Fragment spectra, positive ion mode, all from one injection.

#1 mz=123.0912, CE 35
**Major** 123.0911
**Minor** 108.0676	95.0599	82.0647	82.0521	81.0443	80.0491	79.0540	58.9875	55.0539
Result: Ion C7H11N2+, likely [M+H]+ of C7H10N2; structure open. Observed at 3.9 min.
Assigned peaks: m/z 55.0539 C4H7+ (C3H4N2 lost); m/z 79.0540 C6H7+ (CH4N2 lost); m/z 80.0491 C5H6N+ (C2H5N lost); m/z 81.0443 C4H5N2+ (C3H6 lost); m/z 82.0647 C5H8N+ (C2H3N lost); m/z 95.0599 C5H7N2+ (C2H4 lost); m/z 108.0676 C6H8N2+•; m/z 123.0911 C7H11N2+ precursor

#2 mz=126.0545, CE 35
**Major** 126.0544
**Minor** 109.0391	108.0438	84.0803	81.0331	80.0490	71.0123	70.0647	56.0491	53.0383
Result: Ion C6H8NO2+, likely [M+H]+ of C6H7NO2; structure open. Observed at 3.9 min.
Assigned peaks: m/z 53.0383 C4H5+ (C2H3NO2 lost); m/z 56.0491 C3H6N+ (C3H2O2 lost); m/z 70.0647 C4H8N+ (C2O2 lost); m/z 71.0123 C3H3O2+ (C3H5N lost); m/z 80.0490 C5H6N+ (CH2O2 lost); m/z 81.0331 C5H5O+ (CH3NO lost); m/z 108.0438 C6H6NO+ (H2O lost); m/z 126.0544 C6H8NO2+ precursor
Ranked candidates for C6H7NO2 [M+H]+: 2-methyl-4H-1,4-oxazepin-5-one, CC1=CNC(=O)C=CO1, p=0.06; Cc1occc(=O)c1N (in silico), p=0.04; Cc1c(N)occc1=O (in silico), p=0.03; something else, p=0.87

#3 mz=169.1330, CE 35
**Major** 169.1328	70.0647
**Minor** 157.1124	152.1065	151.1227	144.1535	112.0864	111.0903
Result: Composition C9H17N2O+; not identified further. Observed at 3.9 min.
Assigned peaks: m/z 70.0647 C4H8N+ (C5H9NO lost); m/z 111.0903 C6H11N2+ (C3H6O lost); m/z 151.1227 C9H15N2+ (H2O lost); m/z 152.1065 C9H14NO+ (NH3 lost); m/z 169.1328 C9H17N2O+ precursor

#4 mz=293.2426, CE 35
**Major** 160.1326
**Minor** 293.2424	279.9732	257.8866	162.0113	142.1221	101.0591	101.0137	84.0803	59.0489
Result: Best structure, with high confidence: Edetol, CC(O)CN(CCN(CC(C)O)CC(C)O)CC(C)O (C14H32N2O4, [M+H]+). Class: Organonitrogen compounds. Observed at 3.9 min.
Assigned peaks: m/z 59.0489 C3H7O+; m/z 84.0803 C5H10N+; m/z 101.0591 C5H9O2+ (C9H24N2O2 lost); m/z 142.1221 C8H16NO+ (C6H17NO3 lost); m/z 160.1326 C8H18NO2+ (piece *CCN(CC(C)O)CC(C)O); m/z 293.2424 C14H33N2O4+ precursor
Ranked candidates for C14H32N2O4 [M+H]+: Edetol, CC(O)CN(CCN(CC(C)O)CC(C)O)CC(C)O, p=0.90; something else, p=0.10

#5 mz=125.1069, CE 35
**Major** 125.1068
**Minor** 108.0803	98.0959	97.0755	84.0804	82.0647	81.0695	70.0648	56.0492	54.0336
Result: Composition C7H13N2+; not identified further. Observed at 3.9 min.
Assigned peaks: m/z 54.0336 C3H4N+ (C4H9N lost); m/z 56.0492 C3H6N+ (C4H7N lost); m/z 70.0648 C4H8N+ (C3H5N lost); m/z 81.0695 C6H9+ (CH4N2 lost); m/z 82.0647 C5H8N+ (C2H5N lost); m/z 84.0804 C5H10N+ (C2H3N lost); m/z 97.0755 C5H9N2+ (C2H4 lost); m/z 98.0959 C6H12N+ (HCN lost); m/z 108.0803 C7H10N+ (NH3 lost); m/z 125.1068 C7H13N2+ precursor

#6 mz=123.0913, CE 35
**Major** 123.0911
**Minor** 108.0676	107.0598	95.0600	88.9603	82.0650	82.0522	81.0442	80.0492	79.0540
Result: Ion C7H11N2+, likely [M+H]+ of C7H10N2; structure open. Observed at 3.9 min.
Assigned peaks: m/z 79.0540 C6H7+ (CH4N2 lost); m/z 80.0492 C5H6N+ (C2H5N lost); m/z 81.0442 C4H5N2+ (C3H6 lost); m/z 82.0650 C5H8N+ (C2H3N lost); m/z 95.0600 C5H7N2+ (C2H4 lost); m/z 107.0598 C6H7N2+ (CH4 lost); m/z 108.0676 C6H8N2+•; m/z 123.0911 C7H11N2+ precursor

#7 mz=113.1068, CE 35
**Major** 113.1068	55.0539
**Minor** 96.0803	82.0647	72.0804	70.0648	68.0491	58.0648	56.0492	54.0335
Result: Ion C6H13N2+, likely [M+H]+ of C6H12N2; structure open. Observed at 3.9 min.
Assigned peaks: m/z 54.0335 C3H4N+ (C3H9N lost); m/z 55.0539 C4H7+ (C2H6N2 lost); m/z 56.0492 C3H6N+ (C3H7N lost); m/z 58.0648 C3H8N+ (C3H5N lost); m/z 68.0491 C4H6N+ (C2H7N lost); m/z 70.0648 C4H8N+ (C2H5N lost); m/z 72.0804 C4H10N+ (C2H3N lost); m/z 82.0647 C5H8N+ (CH5N lost); m/z 96.0803 C6H10N+ (NH3 lost); m/z 113.1068 C6H13N2+ precursor

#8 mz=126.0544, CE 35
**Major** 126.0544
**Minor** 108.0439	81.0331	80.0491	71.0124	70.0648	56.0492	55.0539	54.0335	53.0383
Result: Ion C6H8NO2+, likely [M+H]+ of C6H7NO2; structure open. Observed at 3.9 min.
Assigned peaks: m/z 53.0383 C4H5+ (C2H3NO2 lost); m/z 54.0335 C3H4N+ (C3H4O2 lost); m/z 55.0539 C4H7+ (C2HNO2 lost); m/z 56.0492 C3H6N+ (C3H2O2 lost); m/z 70.0648 C4H8N+ (C2O2 lost); m/z 71.0124 C3H3O2+ (C3H5N lost); m/z 80.0491 C5H6N+ (CH2O2 lost); m/z 81.0331 C5H5O+ (CH3NO lost); m/z 108.0439 C6H6NO+ (H2O lost); m/z 126.0544 C6H8NO2+ precursor
Ranked candidates for C6H7NO2 [M+H]+: 2-methyl-4H-1,4-oxazepin-5-one, CC1=CNC(=O)C=CO1, p=0.06; Cc1occc(=O)c1N (in silico), p=0.04; Cc1c(N)occc1=O (in silico), p=0.03; something else, p=0.87

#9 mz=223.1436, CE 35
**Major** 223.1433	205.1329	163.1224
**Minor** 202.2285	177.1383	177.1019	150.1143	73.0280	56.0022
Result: Composition C12H19N2O2+; not identified further. Observed at 3.9 min.
Assigned peaks: m/z 73.0280 C3H5O2+ (C9H14N2 lost); m/z 150.1143 C9H14N2+•; m/z 163.1224 C10H15N2+ (C2H4O2 lost); m/z 177.1019 C10H13N2O+ (C2H6O lost); m/z 177.1383 C11H17N2+ (CH2O2 lost); m/z 205.1329 C12H17N2O+ (H2O lost); m/z 223.1433 C12H19N2O2+ precursor

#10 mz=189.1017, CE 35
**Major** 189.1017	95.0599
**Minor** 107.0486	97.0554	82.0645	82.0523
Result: Ion C11H13N2O+, likely [M+H]+ of C11H12N2O; structure open. Observed at 3.9 min.
Assigned peaks: m/z 82.0645 C5H8N+ (C6H5NO lost); m/z 95.0599 C5H7N2+ (C6H6O lost); m/z 107.0486 C7H7O+ (C4H6N2 lost); m/z 189.1017 C11H13N2O+ precursor
Ranked candidates for C11H12N2O [M+H]+: Oc1cccc(CN2C=CNC=C2)c1 (in silico), p=0.07; 3-[(5-methyl-1H-imidazol-2-yl)methyl]phenol, Cc1cnc(Cc2cccc(O)c2)[nH]1, p=0.06; 4-[(5-methyl-1H-imidazol-4-yl)methyl]phenol, Cc1[nH]cnc1Cc1ccc(O)cc1, p=0.04; something else, p=0.83

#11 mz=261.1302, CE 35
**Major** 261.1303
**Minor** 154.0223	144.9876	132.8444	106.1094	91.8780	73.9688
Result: No annotation. Observed at 4.0 min.

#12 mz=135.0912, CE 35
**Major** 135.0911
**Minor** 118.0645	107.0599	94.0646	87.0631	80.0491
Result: Ion C8H11N2+, likely [M+H]+ of C8H10N2; structure open. Observed at 4.0 min.
Assigned peaks: m/z 80.0491 C5H6N+ (C3H5N lost); m/z 94.0646 C6H8N+ (C2H3N lost); m/z 107.0599 C6H7N2+ (C2H4 lost); m/z 118.0645 C8H8N+ (NH3 lost); m/z 135.0911 C8H11N2+ precursor
Ranked candidates for C8H10N2 [M+H]+: 3-(azetidin-1-yl)pyridine, c1cncc(N2CCC2)c1, p=0.37; something else, p=0.63

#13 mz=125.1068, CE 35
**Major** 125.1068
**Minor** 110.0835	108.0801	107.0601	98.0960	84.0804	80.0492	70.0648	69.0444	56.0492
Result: Composition C7H13N2+; not identified further. Observed at 4.0 min.
Assigned peaks: m/z 56.0492 C3H6N+ (C4H7N lost); m/z 69.0444 C3H5N2+ (C4H8 lost); m/z 70.0648 C4H8N+ (C3H5N lost); m/z 80.0492 C5H6N+ (C2H7N lost); m/z 84.0804 C5H10N+ (C2H3N lost); m/z 98.0960 C6H12N+ (HCN lost); m/z 108.0801 C7H10N+ (NH3 lost); m/z 125.1068 C7H13N2+ precursor

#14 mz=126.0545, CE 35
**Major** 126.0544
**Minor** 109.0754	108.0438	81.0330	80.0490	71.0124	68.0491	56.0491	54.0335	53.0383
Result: Ion C6H8NO2+, likely [M+H]+ of C6H7NO2; structure open. Observed at 4.0 min.
Assigned peaks: m/z 53.0383 C4H5+ (C2H3NO2 lost); m/z 54.0335 C3H4N+ (C3H4O2 lost); m/z 56.0491 C3H6N+ (C3H2O2 lost); m/z 68.0491 C4H6N+ (C2H2O2 lost); m/z 71.0124 C3H3O2+ (C3H5N lost); m/z 80.0490 C5H6N+ (CH2O2 lost); m/z 81.0330 C5H5O+ (CH3NO lost); m/z 108.0438 C6H6NO+ (H2O lost); m/z 126.0544 C6H8NO2+ precursor
Ranked candidates for C6H7NO2 [M+H]+: 2-methyl-4H-1,4-oxazepin-5-one, CC1=CNC(=O)C=CO1, p=0.06; Cc1occc(=O)c1N (in silico), p=0.04; Cc1c(N)occc1=O (in silico), p=0.03; something else, p=0.87

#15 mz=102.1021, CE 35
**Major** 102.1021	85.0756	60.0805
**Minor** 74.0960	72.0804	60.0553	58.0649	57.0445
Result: Composition C4H12N3+; not identified further. Class: Organonitrogen compounds. Observed at 4.0 min.
Assigned peaks: m/z 58.0649 C3H8N+ (CH4N2 lost); m/z 60.0805 C3H10N+ (CH2N2 lost); m/z 85.0756 C4H9N2+ (NH3 lost); m/z 102.1021 C4H12N3+ precursor

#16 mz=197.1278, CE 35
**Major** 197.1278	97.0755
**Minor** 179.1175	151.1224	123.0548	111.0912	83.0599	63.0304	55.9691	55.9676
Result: Composition C10H17N2O2+; not identified further. Observed at 4.0 min.
Assigned peaks: m/z 83.0599 C4H7N2+ (C6H10O2 lost); m/z 97.0755 C5H9N2+ (C5H8O2 lost); m/z 111.0912 C6H11N2+ (C4H6O2 lost); m/z 123.0548 C6H7N2O+ (C4H10O lost); m/z 151.1224 C9H15N2+ (CH2O2 lost); m/z 179.1175 C10H15N2O+ (H2O lost); m/z 197.1278 C10H17N2O2+ precursor

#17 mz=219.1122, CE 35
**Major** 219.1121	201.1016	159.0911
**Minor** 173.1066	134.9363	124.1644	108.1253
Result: Ion C12H15N2O2+, likely [M+H]+ of C12H14N2O2; structure open. Observed at 4.0 min.
Assigned peaks: m/z 159.0911 C10H11N2+ (C2H4O2 lost); m/z 173.1066 C11H13N2+ (CH2O2 lost); m/z 201.1016 C12H13N2O+ (H2O lost); m/z 219.1121 C12H15N2O2+ precursor
Ranked candidates for C12H14N2O2 [M+H]+: 3-(5,6-dimethyl-1H-benzimidazol-2-yl)propanoic acid, Cc1cc2nc(CCC(=O)O)[nH]c2cc1C, p=0.23; something else, p=0.77

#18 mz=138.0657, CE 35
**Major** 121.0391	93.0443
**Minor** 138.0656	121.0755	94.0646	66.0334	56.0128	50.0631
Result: Composition C6H8N3O+; not identified further. Observed at 4.0 min.
Assigned peaks: m/z 66.0334 C4H4N+ (C2H4N2O lost); m/z 93.0443 C5H5N2+ (CH3NO lost); m/z 121.0391 C6H5N2O+ (NH3 lost); m/z 138.0656 C6H8N3O+ precursor

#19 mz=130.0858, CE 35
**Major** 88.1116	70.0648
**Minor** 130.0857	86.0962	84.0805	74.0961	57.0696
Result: Ion C6H12NO2+, likely [M+H]+ of C6H11NO2; structure open. Observed at 4.0 min.
Assigned peaks: m/z 57.0696 C4H9+ (C2H3NO2 lost); m/z 70.0648 C4H8N+ (C2H4O2 lost); m/z 74.0961 C4H12N+ (C2O2 lost); m/z 130.0857 C6H12NO2+ precursor

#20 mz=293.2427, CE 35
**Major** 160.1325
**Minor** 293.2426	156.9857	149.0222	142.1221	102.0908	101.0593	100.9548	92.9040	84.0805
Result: Best structure, with high confidence: Edetol, CC(O)CN(CCN(CC(C)O)CC(C)O)CC(C)O (C14H32N2O4, [M+H]+). Class: Organonitrogen compounds. Observed at 4.0 min.
Assigned peaks: m/z 84.0805 C5H10N+; m/z 101.0593 C5H9O2+ (C9H24N2O2 lost); m/z 102.0908 C5H12NO+ (C9H21NO3 lost); m/z 142.1221 C8H16NO+ (C6H17NO3 lost); m/z 160.1325 C8H18NO2+ (piece *CCN(CC(C)O)CC(C)O); m/z 293.2426 C14H33N2O4+ precursor
Ranked candidates for C14H32N2O4 [M+H]+: Edetol, CC(O)CN(CCN(CC(C)O)CC(C)O)CC(C)O, p=0.90; something else, p=0.10

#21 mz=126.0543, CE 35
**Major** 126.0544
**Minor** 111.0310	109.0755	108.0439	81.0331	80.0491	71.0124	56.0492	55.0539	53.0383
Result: Composition C6H8NO2+; not identified further. Observed at 4.0 min.
Assigned peaks: m/z 53.0383 C4H5+ (C2H3NO2 lost); m/z 55.0539 C4H7+ (C2HNO2 lost); m/z 56.0492 C3H6N+ (C3H2O2 lost); m/z 71.0124 C3H3O2+ (C3H5N lost); m/z 80.0491 C5H6N+ (CH2O2 lost); m/z 81.0331 C5H5O+ (CH3NO lost); m/z 108.0439 C6H6NO+ (H2O lost); m/z 111.0310 C5H5NO2+•; m/z 126.0544 C6H8NO2+ precursor

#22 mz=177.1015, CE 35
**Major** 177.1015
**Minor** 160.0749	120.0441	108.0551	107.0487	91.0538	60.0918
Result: Composition C10H13N2O+; not identified further. Observed at 4.0 min.
Assigned peaks: m/z 91.0538 C7H7+ (C3H6N2O lost); m/z 107.0487 C7H7O+ (C3H6N2 lost); m/z 120.0441 C7H6NO+ (C3H7N lost); m/z 160.0749 C10H10NO+ (NH3 lost); m/z 177.1015 C10H13N2O+ precursor

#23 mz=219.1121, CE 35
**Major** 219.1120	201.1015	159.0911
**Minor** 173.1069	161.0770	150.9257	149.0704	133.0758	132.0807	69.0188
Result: Ion C12H15N2O2+, likely [M+H]+ of C12H14N2O2; structure open. Observed at 4.0 min.
Assigned peaks: m/z 132.0807 C9H10N+ (C3H5NO2 lost); m/z 149.0704 C8H9N2O+ (C4H6O lost); m/z 159.0911 C10H11N2+ (C2H4O2 lost); m/z 173.1069 C11H13N2+ (CH2O2 lost); m/z 201.1015 C12H13N2O+ (H2O lost); m/z 219.1120 C12H15N2O2+ precursor
Ranked candidates for C12H14N2O2 [M+H]+: 3-(5,6-dimethyl-1H-benzimidazol-2-yl)propanoic acid, Cc1cc2nc(CCC(=O)O)[nH]c2cc1C, p=0.23; something else, p=0.77

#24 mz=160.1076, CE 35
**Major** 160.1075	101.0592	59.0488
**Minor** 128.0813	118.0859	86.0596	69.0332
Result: Ion C6H14N3O2+, likely [M+H]+ of C6H13N3O2; structure open. Observed at 4.1 min.
Assigned peaks: m/z 59.0488 C3H7O+ (C3H7N3O lost); m/z 69.0332 C4H5O+ (C2H9N3O lost); m/z 86.0596 C4H8NO+ (C2H6N2O lost); m/z 101.0592 C5H9O2+ (CH5N3 lost); m/z 118.0859 C5H12NO2+ (CH2N2 lost); m/z 160.1075 C6H14N3O2+ precursor
Ranked candidates for C6H13N3O2 [M+H]+: Guanidinobutyric acid methyl ester, COC(=O)CCCNC(=N)N, p=0.49; something else, p=0.51

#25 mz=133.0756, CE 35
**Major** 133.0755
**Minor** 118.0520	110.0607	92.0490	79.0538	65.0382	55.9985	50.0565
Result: Composition C8H9N2+; not identified further. Observed at 4.1 min.
Assigned peaks: m/z 65.0382 C5H5+ (C3H4N2 lost); m/z 79.0538 C6H7+ (C2H2N2 lost); m/z 92.0490 C6H6N+ (C2H3N lost); m/z 118.0520 C7H6N2+•; m/z 133.0755 C8H9N2+ precursor

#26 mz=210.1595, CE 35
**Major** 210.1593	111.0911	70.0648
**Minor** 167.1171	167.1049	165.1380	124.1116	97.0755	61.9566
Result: Best ion formula, uncertain: C11H20N3O+. Observed at 4.1 min.
Assigned peaks: m/z 70.0648 C4H8N+ (C7H12N2O lost); m/z 97.0755 C5H9N2+ (C6H11NO lost); m/z 111.0911 C6H11N2+ (C5H9NO lost); m/z 124.1116 C8H14N+ (C3H6N2O lost); m/z 165.1380 C10H17N2+ (CH3NO lost); m/z 167.1049 C8H13N3O+•; m/z 167.1171 C9H15N2O+ (C2H5N lost); m/z 210.1593 C11H20N3O+ precursor

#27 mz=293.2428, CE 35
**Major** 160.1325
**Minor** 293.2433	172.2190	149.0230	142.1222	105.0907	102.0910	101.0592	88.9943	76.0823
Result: Best structure, with high confidence: Edetol, CC(O)CN(CCN(CC(C)O)CC(C)O)CC(C)O (C14H32N2O4, [M+H]+). Class: Organonitrogen compounds. Observed at 4.1 min.
Assigned peaks: m/z 101.0592 C5H9O2+ (C9H24N2O2 lost); m/z 102.0910 C5H12NO+ (C9H21NO3 lost); m/z 105.0907 C5H13O2+ (C9H20N2O2 lost); m/z 142.1222 C8H16NO+ (C6H17NO3 lost); m/z 160.1325 C8H18NO2+ (piece *CCN(CC(C)O)CC(C)O); m/z 293.2433 C14H33N2O4+ precursor
Ranked candidates for C14H32N2O4 [M+H]+: Edetol, CC(O)CN(CCN(CC(C)O)CC(C)O)CC(C)O, p=0.91; something else, p=0.09

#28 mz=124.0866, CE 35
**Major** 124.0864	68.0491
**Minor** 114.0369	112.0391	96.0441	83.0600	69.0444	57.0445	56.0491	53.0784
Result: Composition C6H10N3+; not identified further. Observed at 4.1 min.
Assigned peaks: m/z 56.0491 C3H6N+ (C3H4N2 lost); m/z 57.0445 C2H5N2+ (C4H5N lost); m/z 68.0491 C4H6N+ (C2H4N2 lost); m/z 69.0444 C3H5N2+ (C3H5N lost); m/z 83.0600 C4H7N2+ (C2H3N lost); m/z 124.0864 C6H10N3+ precursor

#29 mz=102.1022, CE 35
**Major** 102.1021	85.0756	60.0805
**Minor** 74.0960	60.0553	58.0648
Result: Composition C4H12N3+; not identified further. Observed at 4.1 min.
Assigned peaks: m/z 58.0648 C3H8N+ (CH4N2 lost); m/z 60.0805 C3H10N+ (CH2N2 lost); m/z 85.0756 C4H9N2+ (NH3 lost); m/z 102.1021 C4H12N3+ precursor

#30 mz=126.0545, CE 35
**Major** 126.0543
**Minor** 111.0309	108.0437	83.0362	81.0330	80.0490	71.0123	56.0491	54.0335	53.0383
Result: Composition C6H8NO2+; not identified further. Observed at 4.1 min.
Assigned peaks: m/z 53.0383 C4H5+ (C2H3NO2 lost); m/z 54.0335 C3H4N+ (C3H4O2 lost); m/z 56.0491 C3H6N+ (C3H2O2 lost); m/z 71.0123 C3H3O2+ (C3H5N lost); m/z 80.0490 C5H6N+ (CH2O2 lost); m/z 81.0330 C5H5O+ (CH3NO lost); m/z 108.0437 C6H6NO+ (H2O lost); m/z 111.0309 C5H5NO2+•; m/z 126.0543 C6H8NO2+ precursor

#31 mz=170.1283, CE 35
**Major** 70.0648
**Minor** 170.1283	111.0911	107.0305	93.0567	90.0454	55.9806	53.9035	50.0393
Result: Ion C8H16N3O+, likely [M+H]+ of C8H15N3O; structure open. Observed at 4.1 min.
Assigned peaks: m/z 70.0648 C4H8N+ (C4H8N2O lost); m/z 111.0911 C6H11N2+ (C2H5NO lost); m/z 170.1283 C8H16N3O+ precursor

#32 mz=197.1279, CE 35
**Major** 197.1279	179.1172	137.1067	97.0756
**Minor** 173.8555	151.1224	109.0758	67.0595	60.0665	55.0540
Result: Ion C10H17N2O2+, likely [M+H]+ of C10H16N2O2; structure open. Observed at 4.1 min.
Assigned peaks: m/z 55.0540 C4H7+ (C6H10N2O2 lost); m/z 97.0756 C5H9N2+ (C5H8O2 lost); m/z 109.0758 C6H9N2+ (C4H8O2 lost); m/z 137.1067 C8H13N2+ (C2H4O2 lost); m/z 151.1224 C9H15N2+ (CH2O2 lost); m/z 179.1172 C10H15N2O+ (H2O lost); m/z 197.1279 C10H17N2O2+ precursor

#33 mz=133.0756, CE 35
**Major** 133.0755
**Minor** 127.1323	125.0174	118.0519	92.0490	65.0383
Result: Composition C8H9N2+; not identified further. Observed at 4.1 min.
Assigned peaks: m/z 65.0383 C5H5+ (C3H4N2 lost); m/z 92.0490 C6H6N+ (C2H3N lost); m/z 118.0519 C7H6N2+•; m/z 133.0755 C8H9N2+ precursor

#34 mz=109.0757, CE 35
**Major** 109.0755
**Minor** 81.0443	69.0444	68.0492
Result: Ion C6H9N2+, likely [M+H]+ of C6H8N2; structure open. Observed at 4.1 min.
Assigned peaks: m/z 68.0492 C4H6N+ (C2H3N lost); m/z 69.0444 C3H5N2+ (C3H4 lost); m/z 81.0443 C4H5N2+ (C2H4 lost); m/z 109.0755 C6H9N2+ precursor
Ranked candidates for C6H8N2 [M+H]+: N-[(Z)-prop-1-enyl]ethanimidoyl cyanide, CC=CN=C(C)C#N, p=0.21; 5-prop-2-enyl-1H-pyrazole, C=CCc1ccn[nH]1, p=0.04; 2-(2H-azirin-3-yl)butanenitrile, CCC(C#N)C1=NC1, p=0.03; something else, p=0.72

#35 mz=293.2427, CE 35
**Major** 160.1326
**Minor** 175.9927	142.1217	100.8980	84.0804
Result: Best structure, with high confidence: Edetol, CC(O)CN(CCN(CC(C)O)CC(C)O)CC(C)O (C14H32N2O4, [M+H]+). Class: Organonitrogen compounds. Observed at 4.1 min.
Assigned peaks: m/z 84.0804 C5H10N+; m/z 142.1217 C8H16NO+ (C6H17NO3 lost); m/z 160.1326 C8H18NO2+ (piece *CCN(CC(C)O)CC(C)O)
Ranked candidates for C14H32N2O4 [M+H]+: Edetol, CC(O)CN(CCN(CC(C)O)CC(C)O)CC(C)O, p=0.94; something else, p=0.06

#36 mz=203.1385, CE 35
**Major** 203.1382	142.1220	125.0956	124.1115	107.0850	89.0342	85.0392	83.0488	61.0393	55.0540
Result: Ion C9H19N2O3+, likely [M+H]+ of C9H18N2O3; structure open. Observed at 4.1 min.
Assigned peaks: m/z 55.0540 C4H7+ (C5H12N2O3 lost); m/z 83.0488 C5H7O+ (C4H12N2O2 lost); m/z 85.0392 C3H5N2O+ (C6H14O2 lost); m/z 89.0342 C2H5N2O2+ (C7H14O lost); m/z 107.0850 C8H11+ (CH8N2O3 lost); m/z 124.1115 C8H14N+ (CH5NO3 lost); m/z 125.0956 C8H13O+ (CH6N2O2 lost); m/z 142.1220 C8H16NO+ (CH3NO2 lost); m/z 203.1382 C9H19N2O3+ precursor

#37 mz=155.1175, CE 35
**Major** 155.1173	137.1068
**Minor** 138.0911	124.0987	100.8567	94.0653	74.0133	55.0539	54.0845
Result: Composition C8H15N2O+; not identified further. Observed at 4.1 min.
Assigned peaks: m/z 55.0539 C4H7+ (C4H8N2O lost); m/z 94.0653 C6H8N+ (C2H7NO lost); m/z 137.1068 C8H13N2+ (H2O lost); m/z 138.0911 C8H12NO+ (NH3 lost); m/z 155.1173 C8H15N2O+ precursor

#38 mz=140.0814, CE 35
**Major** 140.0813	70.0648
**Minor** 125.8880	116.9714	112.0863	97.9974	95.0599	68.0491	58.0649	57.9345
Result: Ion C6H10N3O+, likely [M+H]+ of C6H9N3O; structure open. Observed at 4.1 min.
Assigned peaks: m/z 58.0649 C3H8N+ (C3H2N2O lost); m/z 68.0491 C4H6N+ (C2H4N2O lost); m/z 70.0648 C4H8N+ (C2H2N2O lost); m/z 95.0599 C5H7N2+ (CH3NO lost); m/z 112.0863 C5H10N3+ (CO lost); m/z 140.0813 C6H10N3O+ precursor

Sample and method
Organism or sample type: Homo sapiens
MS platform: Obitrap ID-X Tribrid
Sample: method: HILIC, positive ESI, metabolomics; clinical group: deceased body donor; decomposition stage: Skeletonised; material: tibial bone; time: 219 days post-mortem
Data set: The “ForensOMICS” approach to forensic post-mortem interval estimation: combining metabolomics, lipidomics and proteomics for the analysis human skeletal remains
